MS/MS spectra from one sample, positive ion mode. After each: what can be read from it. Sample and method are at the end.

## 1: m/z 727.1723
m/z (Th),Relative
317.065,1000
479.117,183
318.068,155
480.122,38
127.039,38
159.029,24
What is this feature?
Ion C31H35O20+, likely [M+H]+ of C31H34O20; structure open. Class: Flavonoids. It comes off at 213 s.
Chance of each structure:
  0.09 COc1cc(-c2oc3cc(OC4OC(CO)C(O)C(O)C4O)cc(O)c3c(=O)c2OC2OC(COC(=O)CC(=O)O)C(O)C(O)C2O)ccc1O as [M+H]+ (in silico)
  0.04 COc1cc(-c2[o+]c3cc(O)cc(OC4OC(COC(=O)CC(=O)O)C(O)C(O)C4O)c3cc2OC2OC(CO)C(O)C(O)C2O)cc(O)c1O as [M]+
  0.87 not listed
Fragment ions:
  479.117 C22H23O12+
  317.065 C16H13O7+

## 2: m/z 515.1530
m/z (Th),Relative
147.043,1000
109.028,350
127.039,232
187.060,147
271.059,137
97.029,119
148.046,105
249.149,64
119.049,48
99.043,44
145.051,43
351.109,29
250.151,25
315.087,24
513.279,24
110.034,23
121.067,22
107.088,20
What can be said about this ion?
The ion is C26H27O11+. Class: Cinnamic acids and derivatives. It comes off at 301 s.
Fragment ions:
  271.059 C15H11O5+
  249.149 C15H21O3+
  187.060 C8H11O5+
  147.043 C9H7O2+
  127.039 C6H7O3+
  119.049 C8H7O+
  109.028 C6H5O2+
  99.043 C5H7O2+
  97.029 C5H5O2+

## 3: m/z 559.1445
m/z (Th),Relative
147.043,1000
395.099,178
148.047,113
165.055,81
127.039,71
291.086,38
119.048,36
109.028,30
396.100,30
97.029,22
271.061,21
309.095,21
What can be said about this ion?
Ion C27H27O13+, likely [M+H]+ of C27H26O13; structure open. It comes off at 283 s.
Chance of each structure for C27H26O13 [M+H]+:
  0.17 O=C(O)CC(=O)OCC1OC(OC(=O)C=Cc2ccc(O)cc2)C(O)C(OC(=O)C=Cc2ccc(O)cc2)C1O (in silico)
  0.03 O=C(O)CC(=O)OCC1OC(OC(=O)C=Cc2ccc(O)cc2)C(OC(=O)C=Cc2ccc(O)cc2)C(O)C1O (in silico)
  0.80 not listed
Fragment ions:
  395.099 C18H19O10+ (C9H8O3 lost)
  165.055 C9H9O3+
  147.043 C9H7O2+
  127.039 C6H7O3+

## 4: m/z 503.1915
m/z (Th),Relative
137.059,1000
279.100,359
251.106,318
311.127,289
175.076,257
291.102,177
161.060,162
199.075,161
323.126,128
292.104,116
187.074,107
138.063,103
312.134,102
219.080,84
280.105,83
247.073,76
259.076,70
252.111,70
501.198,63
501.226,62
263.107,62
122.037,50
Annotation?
[M+H-H2O]+ of Dehydrodiconiferyl alcohol 4-O-beta-D-glucopyranoside (C26H32O11); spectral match. COc1cc(C2Oc3c(OC)cc(C=CCO)cc3C2CO)ccc1OC1OC(CO)C(O)C(O)C1O A positional isomer or stereoisomer could give the same spectrum. Compound class: Phenylpropanoids and polyketides > 2-arylbenzofuran flavonoids. It comes off at 227 s.
Fragment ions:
  323.126 C20H19O4+ (C6H12O6 lost)
  312.134 C19H20O4+•
  311.127 C19H19O4+ (C7H12O6 lost)
  291.102 C19H15O3+
  279.100 C18H15O3+
  263.107 C18H15O2+
  259.076 C18H11O2+
  251.106 C17H15O2+
  219.080 C16H11O+
  199.075 C13H11O2+
  187.074 C12H11O2+
  175.076 C11H11O2+
  161.060 C10H9O2+
  137.059 C8H9O2+

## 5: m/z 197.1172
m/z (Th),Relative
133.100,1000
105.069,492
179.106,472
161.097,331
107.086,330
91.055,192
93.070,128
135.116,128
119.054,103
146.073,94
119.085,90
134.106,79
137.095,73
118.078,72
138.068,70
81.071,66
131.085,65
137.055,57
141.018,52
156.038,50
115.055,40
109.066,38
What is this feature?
Level 3: C11H16O3 | [M+H]+ | Loliolide or isomer | OC1CC(C)(C)C2=CC(=O)OC2(C)C1. Belongs to Organoheterocyclic compounds / Benzofurans. It comes off at 220 s.
Fragment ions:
  179.106 C11H15O2+ (H2O lost)
  137.095 C9H13O+ (C2H4O2 lost)
  135.116 C10H15+ (CH2O3 lost)
  133.100 C10H13+ (CH2O2 + H2O lost)
  131.085 C10H11+ (CH6O3 lost)
  119.085 C9H11+ (C2H6O3 lost)
  115.055 C9H7+ (C2H10O3 lost)
  107.086 C8H11+ (C3H6O3 lost)
  105.069 C8H9+ (C3H8O3 lost)
  93.070 C7H9+ (C4H8O3 lost)
  91.055 C7H7+ (C4H10O3 lost)

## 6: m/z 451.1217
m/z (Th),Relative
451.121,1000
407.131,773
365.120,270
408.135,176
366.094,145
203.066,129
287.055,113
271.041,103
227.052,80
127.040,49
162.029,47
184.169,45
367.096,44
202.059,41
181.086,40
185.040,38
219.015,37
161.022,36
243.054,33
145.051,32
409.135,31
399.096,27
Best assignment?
Ion C19H24NaO11+, likely [M+Na]+ of C19H24O11; structure open. Class: Organooxygen compounds. It comes off at 251 s.
Fragment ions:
  451.121 precursor
  407.131 C18H24NaO9+ (CO2 lost)
  366.094 C17H18O9+•
  365.120 C16H22NaO8+ (C3H2O3 lost)
  271.041 C9H12NaO8+ (C10H12O3 lost)
  227.052 C8H12NaO6+
  203.066 C10H12NaO3+
  181.086 C10H13O3+
  127.040 C6H7O3+

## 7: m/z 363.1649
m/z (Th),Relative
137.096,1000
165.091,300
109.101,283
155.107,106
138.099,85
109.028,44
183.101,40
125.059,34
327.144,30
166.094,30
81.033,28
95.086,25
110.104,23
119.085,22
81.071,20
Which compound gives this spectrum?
The ion is C16H27O9+. It comes off at 206 s.
Fragment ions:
  183.101 C10H15O3+ (C6H12O6 lost)
  165.091 C10H13O2+ (C6H14O7 lost)
  155.107 C9H15O2+
  137.096 C9H13O+
  109.101 C8H13+
  109.028 C6H5O2+

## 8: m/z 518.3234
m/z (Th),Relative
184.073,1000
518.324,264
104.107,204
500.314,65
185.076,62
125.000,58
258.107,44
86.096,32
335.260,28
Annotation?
Fragments are those of a lysophosphatidylcholine. Mass fits LPC 18:3, C26H48NO7P, as [M+H]+. It comes off at 389 s.
Fragment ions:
  518.324 precursor
  500.314 C26H47NO6P+ (H2O lost)
  184.073 C5H15NO4P+
  125.000 C2H6O4P+
  104.107 C5H14NO+

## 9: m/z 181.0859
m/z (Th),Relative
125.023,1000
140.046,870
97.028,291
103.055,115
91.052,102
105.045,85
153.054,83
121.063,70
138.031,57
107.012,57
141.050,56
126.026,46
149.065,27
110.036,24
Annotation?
Ion C10H13O3+, likely [M+H]+ of C10H12O3; structure open. It comes off at 230 s.
Fragment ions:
  153.054 C8H9O3+ (C2H4 lost)
  140.046 C7H8O3+•
  125.023 C6H5O3+ (C4H8 lost)
  103.055 C8H7+ (C2H6O3 lost)
  97.028 C5H5O2+ (C5H8O lost)

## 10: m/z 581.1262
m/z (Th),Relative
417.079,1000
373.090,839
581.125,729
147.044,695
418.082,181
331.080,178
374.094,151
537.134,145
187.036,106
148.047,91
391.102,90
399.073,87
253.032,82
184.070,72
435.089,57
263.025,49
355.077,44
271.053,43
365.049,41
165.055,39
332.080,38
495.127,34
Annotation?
Ion C27H26NaO13+, likely [M+Na]+ of C27H26O13; structure open. It comes off at 284 s.
Chance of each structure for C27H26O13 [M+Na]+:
  0.09 O=C(O)CC(=O)OCC1OC(OC(=O)C=Cc2ccc(O)cc2)C(O)C(OC(=O)C=Cc2ccc(O)cc2)C1O (in silico)
  0.06 O=C(O)CC(=O)OCC1OC(OC(=O)C=Cc2ccc(O)cc2)C(OC(=O)C=Cc2ccc(O)cc2)C(O)C1O (in silico)
  0.03 O=C(O)CC(=O)OCC1OC(OC(=O)C=Cc2ccc(O)cc2)C(O)C(O)C1OC(=O)C=Cc1ccc(O)cc1 (in silico)
  0.82 not listed
Fragment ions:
  581.125 precursor
  537.134 C26H26NaO11+ (CO2 lost)
  435.089 C18H20NaO11+ (C9H6O2 lost)
  391.102 C19H19O9+ (C8H7NaO4 lost)
  355.077 C17H16NaO7+
  263.025 C5H11O12+
  187.036 C9H8NaO3+
  147.044 C9H7O2+

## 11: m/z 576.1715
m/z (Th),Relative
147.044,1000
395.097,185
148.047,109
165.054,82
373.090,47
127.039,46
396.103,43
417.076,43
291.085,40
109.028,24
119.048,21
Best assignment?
Ion C27H30NO13+, likely [M+NH4]+ of C27H26O13; structure open. It comes off at 287 s.
Chance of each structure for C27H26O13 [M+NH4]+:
  0.13 O=C(O)CC(=O)OCC1OC(OC(=O)C=Cc2ccc(O)cc2)C(O)C(OC(=O)C=Cc2ccc(O)cc2)C1O (in silico)
  0.04 O=C(O)CC(=O)OCC1OC(OC(=O)C=Cc2ccc(O)cc2)C(OC(=O)C=Cc2ccc(O)cc2)C(O)C1O (in silico)
  0.83 not listed
Fragment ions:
  395.097 C18H19O10+ (C9H11NO3 lost)
  373.090 C19H17O8+
  165.054 C9H9O3+
  147.044 C9H7O2+
  127.039 C6H7O3+

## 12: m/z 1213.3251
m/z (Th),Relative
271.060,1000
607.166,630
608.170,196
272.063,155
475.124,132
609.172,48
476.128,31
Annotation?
The ion is C56H61O30+. It comes off at 273 s.
Fragment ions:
  475.124 C23H23O11+
  271.060 C15H11O5+

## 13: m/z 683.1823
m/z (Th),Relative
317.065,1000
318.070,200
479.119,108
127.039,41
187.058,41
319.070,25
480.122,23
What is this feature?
Ion C30H35O18+, likely [M+H]+ of C30H34O18; structure open. Class: Flavonoids. It comes off at 217 s.
Fragment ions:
  479.119 C22H23O12+
  317.065 C16H13O7+
  127.039 C6H7O3+

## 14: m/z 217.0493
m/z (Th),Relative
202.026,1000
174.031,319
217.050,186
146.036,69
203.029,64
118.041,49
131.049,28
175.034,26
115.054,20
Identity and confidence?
Neutral formula C12H8O4 ([M+H]+); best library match Bergapten, SMILES c1(OC)c2ccoc2cc2oc(=O)ccc12. The isomer Isobergaptene (COc1cc2occc2c2oc(=O)ccc12) fits about as well. (Coumarins and derivatives). It comes off at 310 s.
Fragment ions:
  217.050 precursor
  202.026 C11H6O4+•
  174.031 C10H6O3+•
  131.049 C9H7O+ (C3H2O3 lost)
  115.054 C9H7+ (C3H2O4 lost)

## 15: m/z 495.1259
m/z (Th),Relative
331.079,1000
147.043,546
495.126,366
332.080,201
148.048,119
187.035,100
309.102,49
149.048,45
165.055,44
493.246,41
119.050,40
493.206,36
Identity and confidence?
[M+Na]+ of C24H24O10: O=C(C=Cc1ccc(O)cc1)OCC1OC(OC(=O)C=Cc2ccc(O)cc2)C(O)C(O)C1O, or an isomer much like it. Class: Cinnamic acids and derivatives. It comes off at 280 s.
Chance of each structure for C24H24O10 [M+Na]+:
  0.09 O=C(C=Cc1ccc(O)cc1)OC1OC(CO)C(O)C(OC(=O)C=Cc2ccc(O)cc2)C1O (in silico)
  0.08 O=C(C=Cc1ccc(O)cc1)OC1OC(CO)C(O)C(O)C1OC(=O)C=Cc1ccc(O)cc1 (in silico)
  0.08 O=C(C=Cc1ccc(O)cc1)OCC1OC(OC(=O)C=Cc2ccc(O)cc2)C(O)C(O)C1O
  0.08 O=C(C=Cc1ccc(O)cc1)OC1OC(CO)C(OC(=O)C=Cc2ccc(O)cc2)C(O)C1O
  0.04 O=CC(OC(=O)C=Cc1ccc(O)cc1)C(OC(=O)C=Cc1ccc(O)cc1)C(O)C(O)CO
  0.63 not listed
Fragment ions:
  495.126 precursor
  187.035 C9H8NaO3+
  165.055 C9H9O3+
  147.043 C9H7O2+

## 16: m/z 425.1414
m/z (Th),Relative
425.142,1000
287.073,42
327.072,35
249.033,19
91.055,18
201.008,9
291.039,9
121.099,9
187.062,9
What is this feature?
No annotation. It comes off at 177 s.

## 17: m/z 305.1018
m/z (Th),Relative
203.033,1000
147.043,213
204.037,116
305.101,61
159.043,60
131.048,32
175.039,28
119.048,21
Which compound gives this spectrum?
Neutral formula C16H16O6 ([M+H]+); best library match Oxypeucedanin, SMILES c1(OCC(O)C(C)(C)O)c2ccoc2cc2oc(=O)ccc12. (Phenylpropanoids and polyketides / Coumarins and derivatives). It comes off at 273 s.
Fragment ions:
  305.101 precursor
  203.033 C11H7O4+ (C5H10O2 lost)
  175.039 C10H7O3+ (C6H10O3 lost)
  147.043 C9H7O2+ (C7H10O4 lost)
  131.048 C9H7O+ (C7H10O5 lost)

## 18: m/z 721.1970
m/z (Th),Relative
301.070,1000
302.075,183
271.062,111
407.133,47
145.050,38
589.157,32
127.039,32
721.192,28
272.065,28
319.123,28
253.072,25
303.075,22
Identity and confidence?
No confident match or formula. It comes off at 272 s.

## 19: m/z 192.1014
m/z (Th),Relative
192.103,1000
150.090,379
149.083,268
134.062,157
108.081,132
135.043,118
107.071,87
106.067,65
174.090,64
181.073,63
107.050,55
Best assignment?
The ion is C11H14NO2+. Class: Pyridines and derivatives. It comes off at 160 s.
Fragment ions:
  192.103 precursor
  150.090 C9H12NO+ (C2H2O lost)
  149.083 C9H11NO+•
  135.043 C8H7O2+ (C3H7N lost)
  108.081 C7H10N+ (C4H4O2 lost)

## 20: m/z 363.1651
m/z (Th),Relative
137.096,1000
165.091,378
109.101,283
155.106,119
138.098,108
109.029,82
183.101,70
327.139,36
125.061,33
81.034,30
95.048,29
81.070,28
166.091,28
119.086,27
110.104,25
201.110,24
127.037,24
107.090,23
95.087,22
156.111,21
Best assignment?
The ion is C16H27O9+. It comes off at 208 s.
Fragment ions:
  183.101 C10H15O3+ (C6H12O6 lost)
  165.091 C10H13O2+ (C6H14O7 lost)
  155.106 C9H15O2+
  137.096 C9H13O+
  109.101 C8H13+

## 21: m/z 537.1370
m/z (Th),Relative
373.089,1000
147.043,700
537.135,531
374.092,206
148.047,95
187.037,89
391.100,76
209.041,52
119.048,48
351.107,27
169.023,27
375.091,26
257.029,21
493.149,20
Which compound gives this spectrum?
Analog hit: 2-({6-O-[(2E)-3-(4-Hydroxyphenyl)-2-propenoyl]-beta-D-glucopyranosyl}oxy)-3-phenylacrylic acid | O=C(C=Cc1ccc(O)cc1)OCC1OC(OC(=Cc2ccccc2)C(=O)O)C(O)C(O)C1O | [M+Na]+ | delta +42.0106 | +C2H2O. (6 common, 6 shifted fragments) That gives C26H26O11 ([M+Na]+). The link is tentative. It comes off at 309 s.
Fragment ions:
  537.135 precursor
  493.149 C25H26NaO9+ (CO2 lost)
  373.089 C17H18NaO8+ (C9H8O3 lost)
  257.029 C10H9O8+
  187.037 C9H8NaO3+
  147.043 C9H7O2+
  119.048 C8H7O+

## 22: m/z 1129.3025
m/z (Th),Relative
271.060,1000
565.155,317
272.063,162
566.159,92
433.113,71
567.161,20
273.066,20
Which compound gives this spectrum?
The ion is C52H57O28+. It comes off at 241 s.
Chance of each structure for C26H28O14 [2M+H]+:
  0.17 Apiin, O=c1cc(-c2ccc(O)cc2)oc2cc(OC3OC(CO)C(O)C(O)C3OC3OCC(O)(CO)C3O)cc(O)c12
  0.83 not listed
Fragment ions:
  433.113 C21H21O10+
  271.060 C15H11O5+

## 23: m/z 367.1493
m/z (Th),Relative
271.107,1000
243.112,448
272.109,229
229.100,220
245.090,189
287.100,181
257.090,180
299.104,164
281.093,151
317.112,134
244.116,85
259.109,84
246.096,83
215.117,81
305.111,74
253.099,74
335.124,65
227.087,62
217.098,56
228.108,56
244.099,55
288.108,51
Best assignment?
Ion C17H23N2O7+, likely [M+H]+ of C17H22N2O7; structure open. It comes off at 181 s.
Fragment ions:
  335.124 C16H19N2O6+ (CH4O lost)
  317.112 C16H17N2O5+ (CH6O2 lost)
  305.111 C15H17N2O5+ (C2H6O2 lost)
  299.104 C16H15N2O4+ (CH8O3 lost)
  288.108 C12H18NO7+ (C5H5N lost)
  287.100 C12H17NO7+•
  281.093 C16H13N2O3+ (CH10O4 lost)
  271.107 C15H15N2O3+ (C2H8O4 lost)
  259.109 C14H15N2O3+ (C3H8O4 lost)
  257.090 C14H13N2O3+ (C3H10O4 lost)
  245.090 C13H13N2O3+ (C4H10O4 lost)
  243.112 C14H15N2O2+ (C3H8O5 lost)
  228.108 C7H18NO7+ (C10H5N lost)
  227.087 C6H15N2O7+ (C11H8 lost)
  217.098 C12H13N2O2+ (C5H10O5 lost)
  215.117 C13H15N2O+ (C4H8O6 lost)

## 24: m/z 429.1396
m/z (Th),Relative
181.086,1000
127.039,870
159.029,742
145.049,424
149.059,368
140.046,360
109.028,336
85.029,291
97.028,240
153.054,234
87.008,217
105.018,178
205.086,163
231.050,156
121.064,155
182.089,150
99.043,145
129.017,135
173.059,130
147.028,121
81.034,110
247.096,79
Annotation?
Ion C19H25O11+, likely [M+H]+ of C19H24O11; structure open. It comes off at 252 s.
Fragment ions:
  247.096 C14H15O4+ (C5H10O7 lost)
  231.050 C9H11O7+ (C10H14O4 lost)
  205.086 C12H13O3+
  181.086 C10H13O3+
  173.059 C11H9O2+
  159.029 C6H7O5+
  153.054 C8H9O3+
  149.059 C9H9O2+
  147.028 C5H7O5+
  145.049 C6H9O4+
  140.046 C7H8O3+•
  129.017 C5H5O4+
  127.039 C6H7O3+
  121.064 C8H9O+
  109.028 C6H5O2+
  105.018 C3H5O4+
  99.043 C5H7O2+
  97.028 C5H5O2+
  87.008 C3H3O3+
  85.029 C4H5O2+
  81.034 C5H5O+

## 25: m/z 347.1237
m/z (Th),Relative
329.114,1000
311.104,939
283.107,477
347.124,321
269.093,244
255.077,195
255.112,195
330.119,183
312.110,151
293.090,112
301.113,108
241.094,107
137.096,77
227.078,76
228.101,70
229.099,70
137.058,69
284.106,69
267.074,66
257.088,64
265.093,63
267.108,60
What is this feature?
Ion C17H19N2O6+, likely [M+H]+ of C17H18N2O6; structure open. It comes off at 233 s.
Chance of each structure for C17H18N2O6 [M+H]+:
  0.20 O=Cc1cc(CCC(=O)O)c(Cc2[nH]c(C=O)cc2CCC(=O)O)[nH]1
  0.80 not listed
Fragment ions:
  347.124 precursor
  329.114 C17H17N2O5+ (H2O lost)
  312.110 C17H16N2O4+•
  311.104 C17H15N2O4+ (2 H2O lost)
  293.090 C14H15NO6+•
  283.107 C16H15N2O3+ (CH2O2 + H2O lost)
  269.093 C15H13N2O3+ (C2H6O3 lost)
  267.074 C15H11N2O3+ (C2H8O3 lost)
  255.112 C15H15N2O2+ (C2H4O4 lost)
  255.077 C14H11N2O3+ (C3H8O3 lost)
  241.094 C11H15NO5+•
  228.101 C14H14NO2+ (C3H5NO4 lost)
  137.096 C9H13O+
  137.058 C8H9O2+

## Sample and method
Source given for the study: food metagenome
Mass spectrometer: maXis
Study design: Untargeted LC-MS/MS metabolomics of a wide range of fruit, vegetable and other plant foods extracted with ethanol, as part of the Global FoodOmics project. Runs are single food items, with solvent blanks and standard mixes; no treatment comparison is intended.
Preparation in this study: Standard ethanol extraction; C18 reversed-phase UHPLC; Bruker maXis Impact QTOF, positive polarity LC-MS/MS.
Sample: material: dried parsley; extract: ethanol; method: C18 RP-UHPLC, positive mode, maXis Impact
Project: GFOP - Food - Plate20 fruit/veg
